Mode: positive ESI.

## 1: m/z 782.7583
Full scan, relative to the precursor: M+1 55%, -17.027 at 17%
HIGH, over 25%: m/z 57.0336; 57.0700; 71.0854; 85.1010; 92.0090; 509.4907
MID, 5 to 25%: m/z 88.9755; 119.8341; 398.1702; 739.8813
Ion C49H100NO5+, likely [M+NH4]+ of C49H96O5; structure open. Likely class: Glycerolipids. Confidence 0.92. RT = 26.9 min Energy setting: 30.
Peaks:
57.0336: C3H5O+
57.0700: C4H9+
71.0854: C5H11+
85.1010: C6H13+
509.4907: C33H65O3+

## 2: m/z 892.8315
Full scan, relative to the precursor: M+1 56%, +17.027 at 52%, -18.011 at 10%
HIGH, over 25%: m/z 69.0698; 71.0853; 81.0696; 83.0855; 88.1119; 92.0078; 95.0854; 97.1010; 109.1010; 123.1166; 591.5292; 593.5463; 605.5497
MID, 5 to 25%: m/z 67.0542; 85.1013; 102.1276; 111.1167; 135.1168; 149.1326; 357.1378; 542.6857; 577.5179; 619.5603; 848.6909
Composition C56H110NO6+; not identified further. Likely class: Glycerolipids. Confidence 1.00. RT = 27.0 min Energy setting: 30.
Peaks:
67.0542: C5H7+
69.0698: C5H9+
71.0853: C5H11+
81.0696: C6H9+
83.0855: C6H11+
85.1013: C6H13+
95.0854: C7H11+
97.1010: C7H13+
109.1010: C8H13+
111.1167: C8H15+
123.1166: C9H15+
135.1168: C10H15+
149.1326: C11H17+
577.5179: C37H69O4+
605.5497: C39H73O4+

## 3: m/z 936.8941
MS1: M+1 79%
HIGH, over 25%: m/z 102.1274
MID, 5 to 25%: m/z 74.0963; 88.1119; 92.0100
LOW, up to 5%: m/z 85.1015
Composition C59H118NO6+; not identified further. Likely class: Glycerolipids. Confidence 0.99. RT = 27.0 min Energy setting: 30.
Peaks:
85.1015: C6H13+

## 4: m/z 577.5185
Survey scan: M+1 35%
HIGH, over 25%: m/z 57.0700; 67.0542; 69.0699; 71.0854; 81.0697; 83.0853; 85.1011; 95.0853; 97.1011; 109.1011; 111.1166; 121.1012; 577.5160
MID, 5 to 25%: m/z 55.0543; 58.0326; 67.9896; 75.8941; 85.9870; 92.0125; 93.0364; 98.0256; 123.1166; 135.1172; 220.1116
Composition C37H69O4+; not identified further. Likely class: Glycerolipids. Confidence 1.00. RT = 27.0 min Energy setting: 30.
Peaks:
55.0543: C4H7+
57.0700: C4H9+
67.0542: C5H7+
67.9896: C3O2+•
69.0699: C5H9+
71.0854: C5H11+
81.0697: C6H9+
83.0853: C6H11+
85.1011: C6H13+
95.0853: C7H11+
97.1011: C7H13+
109.1011: C8H13+
111.1166: C8H15+
121.1012: C9H13+
123.1166: C9H15+
135.1172: C10H15+
577.5160: C37H69O4+ (precursor)

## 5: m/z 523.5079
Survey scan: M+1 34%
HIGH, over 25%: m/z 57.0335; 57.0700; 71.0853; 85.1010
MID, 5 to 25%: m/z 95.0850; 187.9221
Ion formula probably C34H67O3+. Confidence 0.62. RT = 27.0 min Energy setting: 30.
Peaks:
57.0335: C3H5O+
57.0700: C4H9+
71.0853: C5H11+
85.1010: C6H13+
95.0850: C7H11+

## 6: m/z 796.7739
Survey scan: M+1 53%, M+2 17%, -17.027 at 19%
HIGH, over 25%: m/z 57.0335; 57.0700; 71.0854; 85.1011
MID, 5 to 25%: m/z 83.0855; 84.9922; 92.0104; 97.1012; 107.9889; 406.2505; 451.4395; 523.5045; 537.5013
Ion C50H102NO5+, likely [M+NH4]+ of C50H98O5; structure open. Likely class: Glycerolipids. Confidence 0.97. RT = 27.0 min Energy setting: 30.
Peaks:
57.0335: C3H5O+
57.0700: C4H9+
71.0854: C5H11+
83.0855: C6H11+
84.9922: C3HO3+
85.1011: C6H13+
97.1012: C7H13+

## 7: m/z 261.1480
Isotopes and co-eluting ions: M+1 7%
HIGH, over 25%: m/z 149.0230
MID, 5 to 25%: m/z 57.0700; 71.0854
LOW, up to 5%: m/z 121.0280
Composition C16H21O3+; not identified further. Likely class: Benzene and substituted derivatives. Confidence 1.00. RT = 27.0 min Energy setting: 30.
Peaks:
57.0700: C4H9+
71.0854: C5H11+ loss of C11H10O3
149.0230: C8H5O3+ loss of C8H16

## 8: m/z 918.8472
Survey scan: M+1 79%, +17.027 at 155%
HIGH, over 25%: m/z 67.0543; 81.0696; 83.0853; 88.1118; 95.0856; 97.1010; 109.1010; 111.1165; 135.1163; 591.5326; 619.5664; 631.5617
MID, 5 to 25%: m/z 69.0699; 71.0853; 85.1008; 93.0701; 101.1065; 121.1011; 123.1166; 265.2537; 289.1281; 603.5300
Composition C58H112NO6+; not identified further. Likely class: Glycerolipids. Confidence 1.00. RT = 27.0 min Energy setting: 30.
Peaks:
67.0543: C5H7+
69.0699: C5H9+
71.0853: C5H11+
81.0696: C6H9+
83.0853: C6H11+
85.1008: C6H13+
93.0701: C7H9+
95.0856: C7H11+
97.1010: C7H13+
109.1010: C8H13+
111.1165: C8H15+
121.1011: C9H13+
123.1166: C9H15+
135.1163: C10H15+
591.5326: C38H71O4+
619.5664: C40H75O4+

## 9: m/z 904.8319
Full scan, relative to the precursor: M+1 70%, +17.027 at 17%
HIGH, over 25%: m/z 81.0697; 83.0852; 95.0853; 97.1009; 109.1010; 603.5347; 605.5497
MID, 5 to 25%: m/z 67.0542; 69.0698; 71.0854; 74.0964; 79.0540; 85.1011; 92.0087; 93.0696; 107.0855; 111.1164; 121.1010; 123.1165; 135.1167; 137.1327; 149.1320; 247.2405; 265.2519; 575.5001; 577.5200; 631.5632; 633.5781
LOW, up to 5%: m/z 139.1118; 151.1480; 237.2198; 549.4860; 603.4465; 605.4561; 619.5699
Lipid: TG 54:2 (C57H106O6, [M+NH4]+). RT = 27.0 min Energy setting: 30.
Peaks:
67.0542: C5H7+
69.0698: C5H9+
71.0854: C5H11+
74.0964: C4H12N+
79.0540: C6H7+
81.0697: C6H9+
83.0852: C6H11+
85.1011: C6H13+
93.0696: C7H9+
95.0853: C7H11+
97.1009: C7H13+
107.0855: C8H11+
109.1010: C8H13+
111.1164: C8H15+
121.1010: C9H13+
123.1165: C9H15+
135.1167: C10H15+
137.1327: C10H17+
139.1118: C9H15O+
149.1320: C11H17+
151.1480: C11H19+
247.2405: C18H31+
265.2519: C18H33O+
603.5347: C39H71O4+
605.5497: C39H73O4+
631.5632: C41H75O4+

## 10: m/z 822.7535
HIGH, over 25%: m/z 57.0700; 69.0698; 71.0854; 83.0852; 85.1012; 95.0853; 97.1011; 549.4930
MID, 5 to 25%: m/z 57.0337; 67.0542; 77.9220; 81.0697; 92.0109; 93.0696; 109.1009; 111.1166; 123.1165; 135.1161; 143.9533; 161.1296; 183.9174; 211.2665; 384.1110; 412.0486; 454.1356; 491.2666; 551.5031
Ion formula probably C51H100NO6+. RT = 27.0 min Energy setting: 30.
Peaks:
57.0337: C3H5O+
57.0700: C4H9+
67.0542: C5H7+
69.0698: C5H9+
71.0854: C5H11+
81.0697: C6H9+
83.0852: C6H11+
85.1012: C6H13+
93.0696: C7H9+
95.0853: C7H11+
97.1011: C7H13+
109.1009: C8H13+
111.1166: C8H15+
123.1165: C9H15+
135.1161: C10H15+
551.5031: C35H67O4+

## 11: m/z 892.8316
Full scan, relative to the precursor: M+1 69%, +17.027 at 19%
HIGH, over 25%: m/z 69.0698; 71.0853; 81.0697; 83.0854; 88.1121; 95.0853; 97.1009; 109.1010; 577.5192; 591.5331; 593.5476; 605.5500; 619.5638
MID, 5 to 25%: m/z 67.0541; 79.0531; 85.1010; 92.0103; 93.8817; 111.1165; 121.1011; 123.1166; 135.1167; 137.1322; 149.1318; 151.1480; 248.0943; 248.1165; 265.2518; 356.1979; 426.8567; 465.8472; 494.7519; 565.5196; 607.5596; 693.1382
Composition C56H110NO6+; not identified further. Likely class: Glycerolipids. Confidence 1.00. RT = 27.1 min Energy setting: 30.
Peaks:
67.0541: C5H7+
69.0698: C5H9+
71.0853: C5H11+
79.0531: C6H7+
81.0697: C6H9+
83.0854: C6H11+
85.1010: C6H13+
95.0853: C7H11+
97.1009: C7H13+
109.1010: C8H13+
111.1165: C8H15+
121.1011: C9H13+
123.1166: C9H15+
135.1167: C10H15+
137.1322: C10H17+
149.1318: C11H17+
151.1480: C11H19+
265.2518: C18H33O+
565.5196: C36H69O4+
577.5192: C37H69O4+
591.5331: C38H71O4+
593.5476: C38H73O4+
605.5500: C39H73O4+
619.5638: C40H75O4+

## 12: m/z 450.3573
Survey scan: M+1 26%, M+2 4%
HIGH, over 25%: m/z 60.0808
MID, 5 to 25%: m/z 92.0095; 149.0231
Composition C27H48NO4+; not identified further. Confidence 0.97. RT = 27.1 min Energy setting: 30.
Peaks:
60.0808: C3H10N+
149.0231: C8H5O3+

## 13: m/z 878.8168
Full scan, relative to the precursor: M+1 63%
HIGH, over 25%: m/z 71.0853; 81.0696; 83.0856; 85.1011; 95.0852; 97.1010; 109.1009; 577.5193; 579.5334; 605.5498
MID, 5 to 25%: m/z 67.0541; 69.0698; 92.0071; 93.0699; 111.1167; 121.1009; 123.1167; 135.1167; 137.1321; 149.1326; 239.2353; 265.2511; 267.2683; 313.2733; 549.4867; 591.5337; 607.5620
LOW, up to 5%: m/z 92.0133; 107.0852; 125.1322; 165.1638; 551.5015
Level 3: TG 52:1 | C55H104O6 | [M+NH4]+. RT = 27.1 min Energy setting: 30.
Peaks:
67.0541: C5H7+
69.0698: C5H9+
71.0853: C5H11+
81.0696: C6H9+
83.0856: C6H11+
85.1011: C6H13+
93.0699: C7H9+
95.0852: C7H11+
97.1010: C7H13+
109.1009: C8H13+
111.1167: C8H15+
121.1009: C9H13+
123.1167: C9H15+
135.1167: C10H15+
137.1321: C10H17+
149.1326: C11H17+
165.1638: C12H21+
265.2511: C18H33O+
267.2683: C18H35O+
313.2733: C19H37O3+
549.4867: C35H65O4+
551.5015: C35H67O4+
577.5193: C37H69O4+
579.5334: C37H71O4+
591.5337: C38H71O4+
605.5498: C39H73O4+

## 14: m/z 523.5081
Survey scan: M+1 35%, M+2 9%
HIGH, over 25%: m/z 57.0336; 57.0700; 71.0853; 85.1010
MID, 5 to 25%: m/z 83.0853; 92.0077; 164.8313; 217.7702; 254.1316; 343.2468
Ion formula probably C34H67O3+. Confidence 0.62. RT = 27.1 min Energy setting: 30.
Peaks:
57.0336: C3H5O+
57.0700: C4H9+
71.0853: C5H11+
83.0853: C6H11+
85.1010: C6H13+

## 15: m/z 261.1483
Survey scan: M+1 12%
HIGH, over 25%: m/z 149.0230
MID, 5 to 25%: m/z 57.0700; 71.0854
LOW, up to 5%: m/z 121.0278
Composition C16H21O3+; not identified further. Likely class: Benzene and substituted derivatives. Confidence 1.00. RT = 27.1 min Energy setting: 30.
Peaks:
57.0700: C4H9+
71.0854: C5H11+ loss of C11H10O3
149.0230: C8H5O3+ loss of C8H16

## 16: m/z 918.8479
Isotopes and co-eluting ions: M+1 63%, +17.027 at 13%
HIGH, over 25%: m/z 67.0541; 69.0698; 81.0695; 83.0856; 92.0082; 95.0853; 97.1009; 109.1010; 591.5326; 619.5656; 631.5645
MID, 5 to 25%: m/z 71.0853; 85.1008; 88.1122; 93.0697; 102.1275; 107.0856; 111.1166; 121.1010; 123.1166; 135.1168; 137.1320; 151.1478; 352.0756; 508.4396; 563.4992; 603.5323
Composition C58H112NO6+; not identified further. Likely class: Glycerolipids. Confidence 0.98. RT = 27.2 min Energy setting: 30.
Peaks:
67.0541: C5H7+
69.0698: C5H9+
71.0853: C5H11+
81.0695: C6H9+
83.0856: C6H11+
85.1008: C6H13+
93.0697: C7H9+
95.0853: C7H11+
97.1009: C7H13+
107.0856: C8H11+
109.1010: C8H13+
111.1166: C8H15+
121.1010: C9H13+
123.1166: C9H15+
135.1168: C10H15+
137.1320: C10H17+
151.1478: C11H19+
591.5326: C38H71O4+
603.5323: C39H71O4+
619.5656: C40H75O4+
631.5645: C41H75O4+

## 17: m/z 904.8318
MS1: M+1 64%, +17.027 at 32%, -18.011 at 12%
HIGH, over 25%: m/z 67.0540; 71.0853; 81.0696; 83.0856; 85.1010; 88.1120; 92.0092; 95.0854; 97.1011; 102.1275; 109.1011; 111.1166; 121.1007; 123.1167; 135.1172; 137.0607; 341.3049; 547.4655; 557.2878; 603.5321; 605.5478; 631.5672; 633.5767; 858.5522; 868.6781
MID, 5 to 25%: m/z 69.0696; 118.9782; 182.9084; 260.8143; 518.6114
Composition C57H110NO6+; not identified further. Likely class: Glycerolipids. Confidence 1.00. RT = 27.2 min Energy setting: 30.
Peaks:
67.0540: C5H7+
69.0696: C5H9+
71.0853: C5H11+
81.0696: C6H9+
83.0856: C6H11+
85.1010: C6H13+
95.0854: C7H11+
97.1011: C7H13+
109.1011: C8H13+
111.1166: C8H15+
121.1007: C9H13+
123.1167: C9H15+
135.1172: C10H15+
341.3049: C21H41O3+
603.5321: C39H71O4+
605.5478: C39H73O4+

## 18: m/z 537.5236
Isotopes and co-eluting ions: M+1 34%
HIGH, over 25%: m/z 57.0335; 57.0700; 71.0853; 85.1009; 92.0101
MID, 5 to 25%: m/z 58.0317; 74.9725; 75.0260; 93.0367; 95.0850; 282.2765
Level 4: C35H69O3+. RT = 27.2 min Energy setting: 30.
Peaks:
57.0335: C3H5O+
57.0700: C4H9+
71.0853: C5H11+
85.1009: C6H13+
95.0850: C7H11+

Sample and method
Organism or sample type: Mus musculus
Instrument: Thermo Q Exactive Orbitrap
Sample: genotype: wild type; material: differentiated adipocytes (cultured cells); treatment: branched-chain fatty acid mix (iso-FA 16:0, iso-FA 17:0, anteiso-FA 17:0); strain: 3T3-L1; time: 96 h; dose: 100 uM
Project: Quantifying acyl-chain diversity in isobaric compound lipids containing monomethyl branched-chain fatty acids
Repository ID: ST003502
